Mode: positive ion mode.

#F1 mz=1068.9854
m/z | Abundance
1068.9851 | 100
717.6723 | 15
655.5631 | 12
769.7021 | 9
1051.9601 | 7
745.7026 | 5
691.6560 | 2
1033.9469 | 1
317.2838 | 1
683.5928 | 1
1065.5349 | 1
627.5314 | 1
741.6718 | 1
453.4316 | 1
Likely formula C69H126O6 ([M+NH4]+, ion C69H130NO6+). Eluted at 729 s.
Peak formulas, by exact mass: 317.2838 = C22H37O+ | 453.4316 = C29H57O3+ | 627.5314 = C41H71O4+ | 655.5631 = C43H75O4+ | 691.6560 = C45H87O4+ | 717.6723 = C47H89O4+ | 741.6718 = C49H89O4+ | 745.7026 = C49H93O4+ | 1033.9469 = C69H125O5+ (H2O + NH3 lost) | 1051.9601 = C69H127O6+ (NH3 lost) | 1068.9851 = precursor

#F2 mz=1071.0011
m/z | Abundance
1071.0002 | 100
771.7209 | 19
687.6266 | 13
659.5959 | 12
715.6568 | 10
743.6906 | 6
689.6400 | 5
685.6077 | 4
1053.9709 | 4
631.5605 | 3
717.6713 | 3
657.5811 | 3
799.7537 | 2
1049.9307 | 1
Tentative composition C69H132NO6+. Eluted at 735 s.
Peak formulas, by exact mass: 657.5811 = C43H77O4+ | 659.5959 = C43H79O4+ | 687.6266 = C45H83O4+ | 715.6568 = C47H87O4+ | 743.6906 = C49H91O4+ | 771.7209 = C51H95O4+ | 799.7537 = C53H99O4+ | 1071.0002 = precursor

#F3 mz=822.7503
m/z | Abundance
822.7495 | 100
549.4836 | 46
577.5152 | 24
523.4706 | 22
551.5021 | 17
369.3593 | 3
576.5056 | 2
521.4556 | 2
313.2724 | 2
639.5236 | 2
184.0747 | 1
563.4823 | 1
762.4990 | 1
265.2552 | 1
Lipid: TG 48:1 (C51H96O6, [M+NH4]+). Only the total of carbons and double bonds is known. Eluted at 736 s.
Peak formulas, by exact mass: 521.4556 = C33H61O4+ | 523.4706 = C33H63O4+ | 551.5021 = C35H67O4+ | 822.7495 = precursor

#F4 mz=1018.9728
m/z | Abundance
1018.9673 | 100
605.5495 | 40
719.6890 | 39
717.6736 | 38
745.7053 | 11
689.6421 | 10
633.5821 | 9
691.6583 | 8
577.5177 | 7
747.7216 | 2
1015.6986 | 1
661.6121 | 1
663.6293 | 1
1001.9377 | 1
Level 3: TG 62:1 | C65H124O6 | [M+NH4]+. Only the total of carbons and double bonds is known. Eluted at 737 s.
Peak formulas, by exact mass: 577.5177 = C37H69O4+ | 605.5495 = C39H73O4+ | 633.5821 = C41H77O4+ | 689.6421 = C45H85O4+ | 691.6583 = C45H87O4+ | 717.6736 = C47H89O4+ | 719.6890 = C47H91O4+ | 745.7053 = C49H93O4+ | 747.7216 = C49H95O4+ | 1018.9673 = precursor

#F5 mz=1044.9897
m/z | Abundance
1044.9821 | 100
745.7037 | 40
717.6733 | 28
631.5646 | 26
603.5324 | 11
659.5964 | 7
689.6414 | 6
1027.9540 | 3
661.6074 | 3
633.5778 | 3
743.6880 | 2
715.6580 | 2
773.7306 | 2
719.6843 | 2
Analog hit: TG 60:1 | [M+NH4]+ | delta +54.0470 | +C4H6. Likely C67H126O6, observed as [M+NH4]+. Treat the relationship as a lead only. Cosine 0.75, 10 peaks. Eluted at 737 s.
Peak formulas, by exact mass: 603.5324 = C39H71O4+ | 631.5646 = C41H75O4+ | 659.5964 = C43H79O4+ | 689.6414 = C45H85O4+ | 715.6580 = C47H87O4+ | 717.6733 = C47H89O4+ | 745.7037 = C49H93O4+ | 1044.9821 = precursor

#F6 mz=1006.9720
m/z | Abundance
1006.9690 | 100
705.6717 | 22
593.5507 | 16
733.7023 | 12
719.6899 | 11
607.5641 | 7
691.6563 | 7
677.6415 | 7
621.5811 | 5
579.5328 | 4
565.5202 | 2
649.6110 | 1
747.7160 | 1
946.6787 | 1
Level 3: TG 61:0 | C64H124O6 | [M+NH4]+. Eluted at 744 s.
Peak formulas, by exact mass: 565.5202 = C36H69O4+ | 579.5328 = C37H71O4+ | 593.5507 = C38H73O4+ | 607.5641 = C39H75O4+ | 621.5811 = C40H77O4+ | 649.6110 = C42H81O4+ | 677.6415 = C44H85O4+ | 691.6563 = C45H87O4+ | 705.6717 = C46H89O4+ | 719.6899 = C47H91O4+ | 1006.9690 = precursor

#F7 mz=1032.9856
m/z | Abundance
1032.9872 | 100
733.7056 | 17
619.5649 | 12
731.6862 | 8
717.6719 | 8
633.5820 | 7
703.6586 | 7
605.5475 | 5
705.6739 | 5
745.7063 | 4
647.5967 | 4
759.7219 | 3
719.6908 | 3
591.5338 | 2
Tentative composition C66H130NO6+. Eluted at 745 s.
Peak formulas, by exact mass: 591.5338 = C38H71O4+ | 605.5475 = C39H73O4+ | 619.5649 = C40H75O4+ | 633.5820 = C41H77O4+ | 647.5967 = C42H79O4+ | 703.6586 = C46H87O4+ | 705.6739 = C46H89O4+ | 717.6719 = C47H89O4+ | 719.6908 = C47H91O4+ | 733.7056 = C48H93O4+ | 745.7063 = C49H93O4+ | 759.7219 = C50H95O4+ | 1032.9872 = precursor

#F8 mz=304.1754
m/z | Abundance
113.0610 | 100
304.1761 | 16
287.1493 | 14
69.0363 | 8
Composition C14H26NO6+; not identified further. Class: Carboxylic acids and derivatives. Eluted at 748 s.
Peak formulas, by exact mass: 113.0610 = C6H9O2+ | 287.1493 = C14H23O6+ (NH3 lost) | 304.1761 = precursor

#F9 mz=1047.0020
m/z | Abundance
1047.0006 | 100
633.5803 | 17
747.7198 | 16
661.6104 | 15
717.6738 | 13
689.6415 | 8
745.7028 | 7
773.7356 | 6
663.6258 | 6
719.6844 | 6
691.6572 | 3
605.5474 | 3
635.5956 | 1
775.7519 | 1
Composition C67H132NO6+; not identified further. Eluted at 756 s.
Peak formulas, by exact mass: 605.5474 = C39H73O4+ | 633.5803 = C41H77O4+ | 635.5956 = C41H79O4+ | 661.6104 = C43H81O4+ | 663.6258 = C43H83O4+ | 689.6415 = C45H85O4+ | 691.6572 = C45H87O4+ | 717.6738 = C47H89O4+ | 745.7028 = C49H93O4+ | 747.7198 = C49H95O4+ | 773.7356 = C51H97O4+ | 775.7519 = C51H99O4+ | 1047.0006 = precursor

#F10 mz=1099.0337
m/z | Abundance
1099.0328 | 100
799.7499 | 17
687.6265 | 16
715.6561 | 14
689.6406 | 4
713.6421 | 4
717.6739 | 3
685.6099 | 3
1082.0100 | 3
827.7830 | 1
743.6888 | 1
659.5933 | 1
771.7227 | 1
Likely formula C71H132O6 ([M+NH4]+, ion C71H136NO6+). Eluted at 757 s.
Peak formulas, by exact mass: 685.6099 = C45H81O4+ | 687.6265 = C45H83O4+ | 689.6406 = C45H85O4+ | 713.6421 = C47H85O4+ | 715.6561 = C47H87O4+ | 717.6739 = C47H89O4+ | 743.6888 = C49H91O4+ | 771.7227 = C51H95O4+ | 799.7499 = C53H99O4+ | 827.7830 = C55H103O4+ | 1082.0100 = C71H133O6+ (NH3 lost) | 1099.0328 = precursor

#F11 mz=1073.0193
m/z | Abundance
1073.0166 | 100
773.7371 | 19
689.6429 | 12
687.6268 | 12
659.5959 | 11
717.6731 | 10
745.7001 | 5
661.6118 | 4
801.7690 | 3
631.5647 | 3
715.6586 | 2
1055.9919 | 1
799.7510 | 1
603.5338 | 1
Composition C69H134NO6+; not identified further. Eluted at 760 s.
Peak formulas, by exact mass: 603.5338 = C39H71O4+ | 631.5647 = C41H75O4+ | 659.5959 = C43H79O4+ | 661.6118 = C43H81O4+ | 687.6268 = C45H83O4+ | 689.6429 = C45H85O4+ | 715.6586 = C47H87O4+ | 717.6731 = C47H89O4+ | 745.7001 = C48H91NO4+• | 773.7371 = C51H97O4+ | 799.7510 = C53H99O4+ | 801.7690 = C53H101O4+ | 1055.9919 = C69H131O6+ (NH3 lost) | 1073.0166 = precursor

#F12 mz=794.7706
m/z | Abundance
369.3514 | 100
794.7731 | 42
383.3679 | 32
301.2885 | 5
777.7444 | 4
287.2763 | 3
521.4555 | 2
Precursor ion composition C54H100NO2+; no structure assigned. Eluted at 764 s.
Peak formulas, by exact mass: 301.2885 = C22H37+ | 369.3514 = C27H45+ | 383.3679 = C28H47+ | 777.7444 = C54H97O2+ (NH3 lost) | 794.7731 = precursor

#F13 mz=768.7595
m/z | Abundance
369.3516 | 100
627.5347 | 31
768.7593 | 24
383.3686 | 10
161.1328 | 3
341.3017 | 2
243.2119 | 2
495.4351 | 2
CCCCCCCCCCCCCCCCCCCCCCCCC(=O)OC1CCC2(C)C(=CCC3C2CCC2(C)C(C(C)CCCC(C)C)CCC32)C1 or a close isomer (C52H94O2, [M+NH4]+). Eluted at 770 s.
Ranked candidates for C52H94O2 [M+NH4]+: CCCCCCCCCCCCCCCCCCCCCCCCC(=O)OC1CCC2(C)C(=CCC3C2CCC2(C)C(C(C)CCCC(C)C)CCC32)C1: 0.20 | other: 0.80
Peak formulas, by exact mass: 369.3516 = C27H45+ | 383.3686 = C28H47+ | 768.7593 = precursor

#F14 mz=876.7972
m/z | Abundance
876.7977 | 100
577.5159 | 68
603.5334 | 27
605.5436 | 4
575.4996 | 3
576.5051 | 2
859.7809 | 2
triacylglycerol; TG 52:2; C55H102O6; [M+NH4]+. Only the total of carbons and double bonds is known. Eluted at 954 s.
Peak formulas, by exact mass: 577.5159 = C37H69O4+ | 603.5334 = C39H71O4+ | 876.7977 = precursor

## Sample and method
Sample origin: Homo sapiens
This injection: material: cultured liver cells; strain: HepG2; method: positive mode QTOF
Study: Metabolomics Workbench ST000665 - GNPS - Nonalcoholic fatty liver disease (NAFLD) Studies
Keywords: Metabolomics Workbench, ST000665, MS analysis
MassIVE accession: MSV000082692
